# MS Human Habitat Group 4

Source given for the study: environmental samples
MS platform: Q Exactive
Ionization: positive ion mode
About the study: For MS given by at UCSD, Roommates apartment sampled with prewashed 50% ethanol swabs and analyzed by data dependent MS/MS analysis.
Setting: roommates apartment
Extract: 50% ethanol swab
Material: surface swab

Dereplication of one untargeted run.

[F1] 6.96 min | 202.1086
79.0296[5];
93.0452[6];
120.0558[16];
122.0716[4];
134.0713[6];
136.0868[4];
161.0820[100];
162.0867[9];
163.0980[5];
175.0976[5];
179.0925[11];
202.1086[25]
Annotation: Composition C10H12N5+; not identified further.
Peaks:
  202.1086 C10H12N5+ precursor
  175.0976 C9H11N4+ loss of HCN
  163.0980 C8H11N4+ loss of C2HN
  161.0820 C8H9N4+ loss of C2H3N
  136.0868 C7H10N3+ loss of C3H2N2
  134.0713 C7H8N3+ loss of C3H4N2
  122.0716 C6H8N3+ loss of C4H4N2
  120.0558 C6H6N3+ loss of C4H6N2
  93.0452 C5H5N2+ loss of C5H7N3
  79.0296 C4H3N2+ loss of C6H9N3

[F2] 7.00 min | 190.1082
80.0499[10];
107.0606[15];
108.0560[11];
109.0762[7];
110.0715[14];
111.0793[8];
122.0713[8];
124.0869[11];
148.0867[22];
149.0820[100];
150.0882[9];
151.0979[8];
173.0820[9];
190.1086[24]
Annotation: Composition C9H12N5+; not identified further.
Peaks:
  190.1086 C9H12N5+ precursor
  173.0820 C9H9N4+ loss of NH3
  151.0979 C7H11N4+ loss of C2HN
  149.0820 C7H9N4+ loss of C2H3N
  148.0867 C8H10N3+ loss of CH2N2
  124.0869 C6H10N3+ loss of C3H2N2
  122.0713 C6H8N3+ loss of C3H4N2
  110.0715 C5H8N3+ loss of C4H4N2
  109.0762 C6H9N2+ loss of C3H3N3
  108.0560 C5H6N3+ loss of C4H6N2
  107.0606 C6H7N2+ loss of C3H5N3
  80.0499 C5H6N+ loss of C4H6N4

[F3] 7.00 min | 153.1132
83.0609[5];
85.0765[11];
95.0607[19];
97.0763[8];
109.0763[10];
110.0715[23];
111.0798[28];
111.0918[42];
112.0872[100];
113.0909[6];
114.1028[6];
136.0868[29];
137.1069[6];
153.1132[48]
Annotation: Composition C7H13N4+; not identified further.
Peaks:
  153.1132 C7H13N4+ precursor
  136.0868 C7H10N3+ loss of NH3
  114.1028 C5H12N3+ loss of C2HN
  112.0872 C5H10N3+ loss of C2H3N
  111.0918 C6H11N2+ loss of CH2N2
  110.0715 C5H8N3+ loss of C2H5N
  109.0763 C6H9N2+ loss of CH4N2
  97.0763 C5H9N2+ loss of C2H4N2
  95.0607 C5H7N2+ loss of C2H6N2
  85.0765 C4H9N2+ loss of C3H4N2
  83.0609 C4H7N2+ loss of C3H6N2

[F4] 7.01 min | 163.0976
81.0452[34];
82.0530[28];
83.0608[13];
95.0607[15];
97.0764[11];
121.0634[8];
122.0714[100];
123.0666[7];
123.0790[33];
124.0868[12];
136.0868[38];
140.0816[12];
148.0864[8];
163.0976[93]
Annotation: Composition C8H11N4+; not identified further.
Peaks:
  163.0976 C8H11N4+ precursor
  136.0868 C7H10N3+ loss of HCN
  124.0868 C6H10N3+ loss of C2HN
  123.0790 C6H9N3+•
  123.0666 C5H7N4+ loss of C3H4
  122.0714 C6H8N3+ loss of C2H3N
  97.0764 C5H9N2+ loss of C3H2N2
  95.0607 C5H7N2+ loss of C3H4N2
  83.0608 C4H7N2+ loss of C4H4N2
  81.0452 C4H5N2+ loss of C4H6N2

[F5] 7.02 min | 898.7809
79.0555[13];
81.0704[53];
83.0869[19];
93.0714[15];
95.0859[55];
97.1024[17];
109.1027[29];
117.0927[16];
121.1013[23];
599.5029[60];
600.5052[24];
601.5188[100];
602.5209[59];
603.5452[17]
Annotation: Lipid: TG 54:5 (C57H100O6, [M+NH4]+).
Peaks:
  601.5188 C39H69O4+
  599.5029 C39H67O4+
  121.1013 C9H13+
  97.1024 C7H13+
  95.0859 C7H11+
  81.0704 C6H9+

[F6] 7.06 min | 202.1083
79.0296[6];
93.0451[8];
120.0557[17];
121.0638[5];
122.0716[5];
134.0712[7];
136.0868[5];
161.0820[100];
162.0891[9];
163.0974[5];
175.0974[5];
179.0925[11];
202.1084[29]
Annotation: Composition C10H12N5+; not identified further.
Peaks:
  202.1084 C10H12N5+ precursor
  175.0974 C9H11N4+ loss of HCN
  163.0974 C8H11N4+ loss of C2HN
  161.0820 C8H9N4+ loss of C2H3N
  136.0868 C7H10N3+ loss of C3H2N2
  134.0712 C7H8N3+ loss of C3H4N2
  122.0716 C6H8N3+ loss of C4H4N2
  120.0557 C6H6N3+ loss of C4H6N2
  93.0451 C5H5N2+ loss of C5H7N3
  79.0296 C4H3N2+ loss of C6H9N3

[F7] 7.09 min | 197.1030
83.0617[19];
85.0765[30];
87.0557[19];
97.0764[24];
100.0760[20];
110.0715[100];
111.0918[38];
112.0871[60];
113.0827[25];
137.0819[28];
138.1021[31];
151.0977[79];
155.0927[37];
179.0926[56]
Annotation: C8H13N4O2+; most likely C8H12N4O2 as [M+H]+. No structure assigned.
Structure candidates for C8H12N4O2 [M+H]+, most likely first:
  2-acetamido-3-(1H-imidazol-5-yl)propanamide, CC(=O)NC(Cc1cnc[nH]1)C(N)=O 9%
  N-acetyl-2-amino-3-(1H-imidazol-5-yl)propanamide, CC(=O)NC(=O)C(N)Cc1cnc[nH]1 6%
  CC(=N)NC(Cc1cnc[nH]1)C(=O)O (in silico) 3%
  none of these 82%
Peaks:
  179.0926 C8H11N4O+ loss of H2O
  155.0927 C6H11N4O+ loss of C2H2O
  151.0977 C7H11N4+ loss of CH2O2
  138.1021 C7H12N3+ loss of CHNO2
  137.0819 C6H9N4+ loss of C2H4O2
  113.0827 C4H9N4+ loss of C4H4O2
  112.0871 C5H10N3+ loss of C3H3NO2
  111.0918 C6H11N2+ loss of C2H2N2O2
  110.0715 C5H8N3+ loss of C3H5NO2
  100.0760 C5H10NO+ loss of C3H3N3O
  97.0764 C5H9N2+ loss of C3H4N2O2
  87.0557 C3H7N2O+ loss of C5H6N2O
  85.0765 C4H9N2+ loss of C4H4N2O2

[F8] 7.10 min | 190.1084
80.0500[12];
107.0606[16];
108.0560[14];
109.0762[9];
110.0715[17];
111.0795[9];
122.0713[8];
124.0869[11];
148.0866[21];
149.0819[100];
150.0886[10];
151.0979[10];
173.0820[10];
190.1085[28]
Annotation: Composition C9H12N5+; not identified further.
Peaks:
  190.1085 C9H12N5+ precursor
  173.0820 C9H9N4+ loss of NH3
  151.0979 C7H11N4+ loss of C2HN
  149.0819 C7H9N4+ loss of C2H3N
  148.0866 C8H10N3+ loss of CH2N2
  124.0869 C6H10N3+ loss of C3H2N2
  122.0713 C6H8N3+ loss of C3H4N2
  110.0715 C5H8N3+ loss of C4H4N2
  109.0762 C6H9N2+ loss of C3H3N3
  108.0560 C5H6N3+ loss of C4H6N2
  107.0606 C6H7N2+ loss of C3H5N3
  80.0500 C5H6N+ loss of C4H6N4

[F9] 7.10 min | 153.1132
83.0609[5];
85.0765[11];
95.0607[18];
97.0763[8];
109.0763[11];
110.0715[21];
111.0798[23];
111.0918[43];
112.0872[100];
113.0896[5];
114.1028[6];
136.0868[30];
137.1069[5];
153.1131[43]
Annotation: Composition C7H13N4+; not identified further.
Peaks:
  153.1131 C7H13N4+ precursor
  136.0868 C7H10N3+ loss of NH3
  114.1028 C5H12N3+ loss of C2HN
  112.0872 C5H10N3+ loss of C2H3N
  111.0918 C6H11N2+ loss of CH2N2
  110.0715 C5H8N3+ loss of C2H5N
  109.0763 C6H9N2+ loss of CH4N2
  97.0763 C5H9N2+ loss of C2H4N2
  95.0607 C5H7N2+ loss of C2H6N2
  85.0765 C4H9N2+ loss of C3H4N2
  83.0609 C4H7N2+ loss of C3H6N2

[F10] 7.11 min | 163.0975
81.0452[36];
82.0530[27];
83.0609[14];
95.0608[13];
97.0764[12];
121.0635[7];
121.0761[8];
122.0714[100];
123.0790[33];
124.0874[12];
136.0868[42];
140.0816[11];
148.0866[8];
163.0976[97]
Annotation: Composition C8H11N4+; not identified further.
Peaks:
  163.0976 C8H11N4+ precursor
  136.0868 C7H10N3+ loss of HCN
  124.0874 C6H10N3+ loss of C2HN
  123.0790 C6H9N3+•
  122.0714 C6H8N3+ loss of C2H3N
  121.0761 C7H9N2+ loss of CH2N2
  97.0764 C5H9N2+ loss of C3H2N2
  95.0608 C5H7N2+ loss of C3H4N2
  83.0609 C4H7N2+ loss of C4H4N2
  81.0452 C4H5N2+ loss of C4H6N2

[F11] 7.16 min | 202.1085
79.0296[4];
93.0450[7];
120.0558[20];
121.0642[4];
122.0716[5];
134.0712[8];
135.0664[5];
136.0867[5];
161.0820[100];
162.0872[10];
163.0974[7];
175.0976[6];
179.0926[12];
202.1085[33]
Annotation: Composition C10H12N5+; not identified further.
Peaks:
  202.1085 C10H12N5+ precursor
  175.0976 C9H11N4+ loss of HCN
  163.0974 C8H11N4+ loss of C2HN
  161.0820 C8H9N4+ loss of C2H3N
  136.0867 C7H10N3+ loss of C3H2N2
  135.0664 C6H7N4+ loss of C4H5N
  134.0712 C7H8N3+ loss of C3H4N2
  122.0716 C6H8N3+ loss of C4H4N2
  120.0558 C6H6N3+ loss of C4H6N2
  93.0450 C5H5N2+ loss of C5H7N3
  79.0296 C4H3N2+ loss of C6H9N3

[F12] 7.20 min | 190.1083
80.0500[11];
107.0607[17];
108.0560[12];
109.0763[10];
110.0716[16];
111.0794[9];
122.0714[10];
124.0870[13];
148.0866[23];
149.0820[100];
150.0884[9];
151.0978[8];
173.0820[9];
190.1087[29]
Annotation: Composition C9H12N5+; not identified further.
Peaks:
  190.1087 C9H12N5+ precursor
  173.0820 C9H9N4+ loss of NH3
  151.0978 C7H11N4+ loss of C2HN
  149.0820 C7H9N4+ loss of C2H3N
  148.0866 C8H10N3+ loss of CH2N2
  124.0870 C6H10N3+ loss of C3H2N2
  122.0714 C6H8N3+ loss of C3H4N2
  110.0716 C5H8N3+ loss of C4H4N2
  109.0763 C6H9N2+ loss of C3H3N3
  108.0560 C5H6N3+ loss of C4H6N2
  107.0607 C6H7N2+ loss of C3H5N3
  80.0500 C5H6N+ loss of C4H6N4

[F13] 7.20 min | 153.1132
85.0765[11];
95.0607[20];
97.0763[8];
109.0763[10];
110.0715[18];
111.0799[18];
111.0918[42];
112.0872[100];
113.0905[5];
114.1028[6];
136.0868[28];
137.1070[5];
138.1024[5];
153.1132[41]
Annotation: Composition C7H13N4+; not identified further.
Peaks:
  153.1132 C7H13N4+ precursor
  136.0868 C7H10N3+ loss of NH3
  114.1028 C5H12N3+ loss of C2HN
  112.0872 C5H10N3+ loss of C2H3N
  111.0918 C6H11N2+ loss of CH2N2
  110.0715 C5H8N3+ loss of C2H5N
  109.0763 C6H9N2+ loss of CH4N2
  97.0763 C5H9N2+ loss of C2H4N2
  95.0607 C5H7N2+ loss of C2H6N2
  85.0765 C4H9N2+ loss of C3H4N2

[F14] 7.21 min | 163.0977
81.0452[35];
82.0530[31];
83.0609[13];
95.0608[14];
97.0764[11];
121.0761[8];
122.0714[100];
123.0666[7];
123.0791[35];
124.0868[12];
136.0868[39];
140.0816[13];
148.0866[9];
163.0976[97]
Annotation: Composition C8H11N4+; not identified further.
Peaks:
  163.0976 C8H11N4+ precursor
  136.0868 C7H10N3+ loss of HCN
  124.0868 C6H10N3+ loss of C2HN
  123.0791 C6H9N3+•
  123.0666 C5H7N4+ loss of C3H4
  122.0714 C6H8N3+ loss of C2H3N
  121.0761 C7H9N2+ loss of CH2N2
  97.0764 C5H9N2+ loss of C3H2N2
  95.0608 C5H7N2+ loss of C3H4N2
  83.0609 C4H7N2+ loss of C4H4N2
  81.0452 C4H5N2+ loss of C4H6N2

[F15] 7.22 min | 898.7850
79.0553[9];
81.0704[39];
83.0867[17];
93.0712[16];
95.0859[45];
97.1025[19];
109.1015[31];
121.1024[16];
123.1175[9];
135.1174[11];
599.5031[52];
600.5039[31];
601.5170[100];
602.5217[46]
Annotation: Level 3: TG 54:5 | C57H100O6 | [M+NH4]+.
Peaks:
  599.5031 C39H67O4+
  135.1174 C10H15+
  123.1175 C9H15+
  121.1024 C9H13+
  109.1015 C8H13+
  95.0859 C7H11+
  83.0867 C6H11+
  81.0704 C6H9+
  79.0553 C6H7+

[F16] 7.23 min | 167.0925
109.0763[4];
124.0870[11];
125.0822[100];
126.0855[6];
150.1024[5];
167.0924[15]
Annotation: Composition C7H11N4O+; not identified further. Likely class: Organonitrogen compounds.
Peaks:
  167.0924 C7H11N4O+ precursor
  125.0822 C5H9N4+ loss of C2H2O
  124.0870 C6H10N3+ loss of HNCO
  109.0763 C6H9N2+ loss of CH2N2O

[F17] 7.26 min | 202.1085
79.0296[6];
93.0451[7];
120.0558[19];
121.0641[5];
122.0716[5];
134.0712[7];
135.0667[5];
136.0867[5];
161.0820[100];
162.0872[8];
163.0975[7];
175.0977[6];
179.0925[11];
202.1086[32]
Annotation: Composition C10H12N5+; not identified further.
Peaks:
  202.1086 C10H12N5+ precursor
  175.0977 C9H11N4+ loss of HCN
  163.0975 C8H11N4+ loss of C2HN
  161.0820 C8H9N4+ loss of C2H3N
  136.0867 C7H10N3+ loss of C3H2N2
  135.0667 C6H7N4+ loss of C4H5N
  134.0712 C7H8N3+ loss of C3H4N2
  122.0716 C6H8N3+ loss of C4H4N2
  120.0558 C6H6N3+ loss of C4H6N2
  93.0451 C5H5N2+ loss of C5H7N3
  79.0296 C4H3N2+ loss of C6H9N3

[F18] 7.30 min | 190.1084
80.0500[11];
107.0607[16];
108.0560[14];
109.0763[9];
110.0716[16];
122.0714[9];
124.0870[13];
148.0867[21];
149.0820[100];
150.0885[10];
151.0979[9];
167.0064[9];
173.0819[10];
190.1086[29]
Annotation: Composition C9H12N5+; not identified further.
Peaks:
  190.1086 C9H12N5+ precursor
  173.0819 C9H9N4+ loss of NH3
  151.0979 C7H11N4+ loss of C2HN
  149.0820 C7H9N4+ loss of C2H3N
  148.0867 C8H10N3+ loss of CH2N2
  124.0870 C6H10N3+ loss of C3H2N2
  122.0714 C6H8N3+ loss of C3H4N2
  110.0716 C5H8N3+ loss of C4H4N2
  109.0763 C6H9N2+ loss of C3H3N3
  108.0560 C5H6N3+ loss of C4H6N2
  107.0607 C6H7N2+ loss of C3H5N3
  80.0500 C5H6N+ loss of C4H6N4

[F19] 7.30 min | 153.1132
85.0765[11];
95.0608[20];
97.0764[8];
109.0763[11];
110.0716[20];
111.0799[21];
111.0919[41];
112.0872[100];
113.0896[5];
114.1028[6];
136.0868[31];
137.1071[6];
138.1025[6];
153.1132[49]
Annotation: Composition C7H13N4+; not identified further.
Peaks:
  153.1132 C7H13N4+ precursor
  136.0868 C7H10N3+ loss of NH3
  114.1028 C5H12N3+ loss of C2HN
  112.0872 C5H10N3+ loss of C2H3N
  111.0919 C6H11N2+ loss of CH2N2
  110.0716 C5H8N3+ loss of C2H5N
  109.0763 C6H9N2+ loss of CH4N2
  97.0764 C5H9N2+ loss of C2H4N2
  95.0608 C5H7N2+ loss of C2H6N2
  85.0765 C4H9N2+ loss of C3H4N2

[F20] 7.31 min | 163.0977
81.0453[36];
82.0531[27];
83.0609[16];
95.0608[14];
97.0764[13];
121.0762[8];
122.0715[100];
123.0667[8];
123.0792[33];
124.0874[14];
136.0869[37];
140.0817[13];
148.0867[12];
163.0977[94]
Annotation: Composition C8H11N4+; not identified further.
Peaks:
  163.0977 C8H11N4+ precursor
  136.0869 C7H10N3+ loss of HCN
  124.0874 C6H10N3+ loss of C2HN
  123.0792 C6H9N3+•
  123.0667 C5H7N4+ loss of C3H4
  122.0715 C6H8N3+ loss of C2H3N
  121.0762 C7H9N2+ loss of CH2N2
  97.0764 C5H9N2+ loss of C3H2N2
  95.0608 C5H7N2+ loss of C3H4N2
  83.0609 C4H7N2+ loss of C4H4N2
  81.0453 C4H5N2+ loss of C4H6N2

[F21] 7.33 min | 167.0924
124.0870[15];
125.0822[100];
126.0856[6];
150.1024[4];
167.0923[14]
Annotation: Composition C7H11N4O+; not identified further. Likely class: Organonitrogen compounds.
Peaks:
  167.0923 C7H11N4O+ precursor
  125.0822 C5H9N4+ loss of C2H2O
  124.0870 C6H10N3+ loss of HNCO

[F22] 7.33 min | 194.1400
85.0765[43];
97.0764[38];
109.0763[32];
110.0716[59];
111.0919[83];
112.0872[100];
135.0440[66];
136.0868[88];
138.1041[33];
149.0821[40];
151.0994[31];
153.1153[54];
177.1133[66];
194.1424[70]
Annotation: Composition C9H16N5+; not identified further.
Peaks:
  194.1424 C9H16N5+ precursor
  149.0821 C7H9N4+ loss of C2H7N
  136.0868 C7H10N3+ loss of C2H6N2
  112.0872 C5H10N3+ loss of C4H6N2
  111.0919 C6H11N2+ loss of C3H5N3
  110.0716 C5H8N3+ loss of C4H8N2
  109.0763 C6H9N2+ loss of C3H7N3
  97.0764 C5H9N2+ loss of C4H7N3
  85.0765 C4H9N2+ loss of C5H7N3

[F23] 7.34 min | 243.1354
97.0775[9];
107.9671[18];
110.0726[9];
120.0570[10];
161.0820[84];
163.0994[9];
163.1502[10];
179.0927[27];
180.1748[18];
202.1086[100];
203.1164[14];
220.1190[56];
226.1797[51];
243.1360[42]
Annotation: Composition C12H15N6+; not identified further. This ion alone may not settle the call.
Peaks:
  243.1360 C12H15N6+ precursor
  203.1164 C10H13N5+•
  202.1086 C10H12N5+ loss of C2H3N
  161.0820 C8H9N4+ loss of C4H6N2

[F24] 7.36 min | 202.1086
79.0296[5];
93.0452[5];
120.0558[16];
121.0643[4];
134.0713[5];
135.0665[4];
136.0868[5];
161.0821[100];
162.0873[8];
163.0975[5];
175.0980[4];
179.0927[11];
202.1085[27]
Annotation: Composition C10H12N5+; not identified further.
Peaks:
  202.1085 C10H12N5+ precursor
  175.0980 C9H11N4+ loss of HCN
  163.0975 C8H11N4+ loss of C2HN
  161.0821 C8H9N4+ loss of C2H3N
  136.0868 C7H10N3+ loss of C3H2N2
  135.0665 C6H7N4+ loss of C4H5N
  134.0713 C7H8N3+ loss of C3H4N2
  120.0558 C6H6N3+ loss of C4H6N2
  93.0452 C5H5N2+ loss of C5H7N3
  79.0296 C4H3N2+ loss of C6H9N3

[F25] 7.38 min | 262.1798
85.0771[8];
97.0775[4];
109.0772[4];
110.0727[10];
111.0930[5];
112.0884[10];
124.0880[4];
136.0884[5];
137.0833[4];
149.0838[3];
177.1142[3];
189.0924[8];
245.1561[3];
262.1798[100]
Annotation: Composition C16H24NO2+; not identified further.
Peaks:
  262.1798 C16H24NO2+ precursor
  189.0924 C12H13O2+ loss of C4H11N
  149.0838 C9H11NO+•
  137.0833 C8H11NO+•
  136.0884 C9H12O+•

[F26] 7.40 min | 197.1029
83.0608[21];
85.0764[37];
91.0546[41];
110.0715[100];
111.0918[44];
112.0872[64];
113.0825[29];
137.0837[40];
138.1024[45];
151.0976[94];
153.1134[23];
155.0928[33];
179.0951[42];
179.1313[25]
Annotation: C8H13N4O2+; most likely C8H12N4O2 as [M+H]+. No structure assigned.
Structure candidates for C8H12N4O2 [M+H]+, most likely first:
  2-acetamido-3-(1H-imidazol-5-yl)propanamide, CC(=O)NC(Cc1cnc[nH]1)C(N)=O 9%
  N-acetyl-2-amino-3-(1H-imidazol-5-yl)propanamide, CC(=O)NC(=O)C(N)Cc1cnc[nH]1 6%
  CC(=N)NC(Cc1cnc[nH]1)C(=O)O (in silico) 3%
  none of these 82%
Peaks:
  155.0928 C6H11N4O+ loss of C2H2O
  153.1134 C7H13N4+ loss of CO2
  151.0976 C7H11N4+ loss of CH2O2
  138.1024 C7H12N3+ loss of CHNO2
  113.0825 C4H9N4+ loss of C4H4O2
  112.0872 C5H10N3+ loss of C3H3NO2
  111.0918 C6H11N2+ loss of C2H2N2O2
  110.0715 C5H8N3+ loss of C3H5NO2
  85.0764 C4H9N2+ loss of C4H4N2O2
  83.0608 C4H7N2+ loss of C4H6N2O2

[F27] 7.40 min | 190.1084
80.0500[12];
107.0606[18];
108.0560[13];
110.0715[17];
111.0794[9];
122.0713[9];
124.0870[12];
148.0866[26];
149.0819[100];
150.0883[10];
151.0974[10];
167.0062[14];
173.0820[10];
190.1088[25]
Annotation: Composition C9H12N5+; not identified further.
Peaks:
  190.1088 C9H12N5+ precursor
  173.0820 C9H9N4+ loss of NH3
  151.0974 C7H11N4+ loss of C2HN
  149.0819 C7H9N4+ loss of C2H3N
  148.0866 C8H10N3+ loss of CH2N2
  124.0870 C6H10N3+ loss of C3H2N2
  122.0713 C6H8N3+ loss of C3H4N2
  110.0715 C5H8N3+ loss of C4H4N2
  108.0560 C5H6N3+ loss of C4H6N2
  107.0606 C6H7N2+ loss of C3H5N3
  80.0500 C5H6N+ loss of C4H6N4

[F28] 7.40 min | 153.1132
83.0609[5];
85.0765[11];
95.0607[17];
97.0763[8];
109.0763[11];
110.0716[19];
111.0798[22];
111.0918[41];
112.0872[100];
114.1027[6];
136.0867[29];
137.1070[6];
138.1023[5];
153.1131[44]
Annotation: Composition C7H13N4+; not identified further.
Peaks:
  153.1131 C7H13N4+ precursor
  136.0867 C7H10N3+ loss of NH3
  114.1027 C5H12N3+ loss of C2HN
  112.0872 C5H10N3+ loss of C2H3N
  111.0918 C6H11N2+ loss of CH2N2
  110.0716 C5H8N3+ loss of C2H5N
  109.0763 C6H9N2+ loss of CH4N2
  97.0763 C5H9N2+ loss of C2H4N2
  95.0607 C5H7N2+ loss of C2H6N2
  85.0765 C4H9N2+ loss of C3H4N2
  83.0609 C4H7N2+ loss of C3H6N2

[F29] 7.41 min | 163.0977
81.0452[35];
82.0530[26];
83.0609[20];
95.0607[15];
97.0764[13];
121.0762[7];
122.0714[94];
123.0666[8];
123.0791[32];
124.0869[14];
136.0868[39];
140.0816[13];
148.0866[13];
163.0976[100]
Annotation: Composition C8H11N4+; not identified further.
Peaks:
  163.0976 C8H11N4+ precursor
  136.0868 C7H10N3+ loss of HCN
  124.0869 C6H10N3+ loss of C2HN
  123.0791 C6H9N3+•
  123.0666 C5H7N4+ loss of C3H4
  122.0714 C6H8N3+ loss of C2H3N
  121.0762 C7H9N2+ loss of CH2N2
  97.0764 C5H9N2+ loss of C3H2N2
  95.0607 C5H7N2+ loss of C3H4N2
  83.0609 C4H7N2+ loss of C4H4N2
  81.0452 C4H5N2+ loss of C4H6N2

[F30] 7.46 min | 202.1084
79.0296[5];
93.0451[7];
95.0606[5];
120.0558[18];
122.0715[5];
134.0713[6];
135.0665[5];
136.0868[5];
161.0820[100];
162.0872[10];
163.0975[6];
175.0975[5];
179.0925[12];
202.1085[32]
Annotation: Composition C10H12N5+; not identified further.
Peaks:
  202.1085 C10H12N5+ precursor
  175.0975 C9H11N4+ loss of HCN
  163.0975 C8H11N4+ loss of C2HN
  161.0820 C8H9N4+ loss of C2H3N
  136.0868 C7H10N3+ loss of C3H2N2
  135.0665 C6H7N4+ loss of C4H5N
  134.0713 C7H8N3+ loss of C3H4N2
  122.0715 C6H8N3+ loss of C4H4N2
  120.0558 C6H6N3+ loss of C4H6N2
  95.0606 C5H7N2+ loss of C5H5N3
  93.0451 C5H5N2+ loss of C5H7N3
  79.0296 C4H3N2+ loss of C6H9N3
